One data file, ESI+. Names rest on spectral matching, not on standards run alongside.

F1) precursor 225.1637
91.0540   7 <C7H7+>; 95.0855   7 <C7H11+>; 143.0854   7 <C11H11+ (C6H10 lost)>; 145.1012   6 <C11H13+ (C6H8 lost)>; 155.0853   19 <C12H11+ (C5H10 lost)>; 169.1011   20 <C13H13+ (C4H8 lost)>; 181.1013   4 <C14H13+ (C3H8 lost)>; 183.1172   20 <C14H15+ (C3H6 lost)>; 197.1325   8 <C15H17+ (C2H4 lost)>; 225.1638   100 <C17H21+ precursor>
Assignment: Composition C17H21+; not identified further. Estimated probability 1.00. RT = 402 s

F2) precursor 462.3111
69.0701   23; 198.1277   49 <C14H16N+>; 210.1276   22 <C15H16N+>; 211.1351   18 <C15H17N+•>; 266.1899   57 <C19H24N+>; 270.1232   36 <C15H16N3O2+>; 278.1898   21 <C20H24N+>; 334.2526   36 <C24H32N+>; 338.1860   88 <C20H24N3O2+>; 406.2486   100 <C25H32N3O2+ (C4H8 lost)>
Assignment: echinulin, C29H39N3O2, [M+H]+, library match (level 2). SMILES C=CC(C)(C)c1[nH]c2c(CC=C(C)C)cc(CC=C(C)C)cc2c1CC1NC(=O)C(C)NC1=O. RT = 402 s

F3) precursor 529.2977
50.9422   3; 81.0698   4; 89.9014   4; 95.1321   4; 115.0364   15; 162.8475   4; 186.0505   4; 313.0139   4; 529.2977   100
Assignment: No annotation. RT = 395 s

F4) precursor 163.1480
67.0545   23 <C5H7+ (C7H12 lost)>; 79.0544   15 <C6H7+ (C6H12 lost)>; 81.0700   78 <C6H9+ (C6H10 lost)>; 83.0857   12 <C6H11+ (C6H8 lost)>; 93.0699   33 <C7H9+ (C5H10 lost)>; 95.0855   44 <C7H11+ (C5H8 lost)>; 107.0855   55 <C8H11+ (C4H8 lost)>; 113.9636   25; 121.1011   48 <C9H13+ (C3H6 lost)>; 163.1481   100 <C12H19+ precursor>
Assignment: Composition C12H19+; not identified further. Estimated probability 0.99. RT = 411 s

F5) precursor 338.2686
60.0448   26 <C2H6NO+>; 67.0545   30 <C5H7+>; 81.0701   37 <C6H9+>; 95.0855   40 <C7H11+>; 100.1119   22 <C6H14N+>; 109.1013   15 <C8H13+>; 123.1168   15 <C9H15+>; 278.2473   14 <C18H32NO+ (C2H4O2 lost)>; 296.2579   31 <C18H34NO2+ (C2H2O lost)>; 338.2685   100 <C20H36NO3+ precursor>
Assignment: Composition C20H36NO3+; not identified further. Estimated probability 1.00. RT = 409 s

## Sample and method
Source given for the study: C57BL/6N
Mass spectrometer: Q Exactive
Sample metadata: material: rodent bedding; method: C18 reverse phase, positive mode, Q Exactive; time: pre sleep deprivation; extract: methanol-water (1:1); latitude and longitude as deposited: 42.06 N, 87.67 W
Data set: ONR Primary - Stool
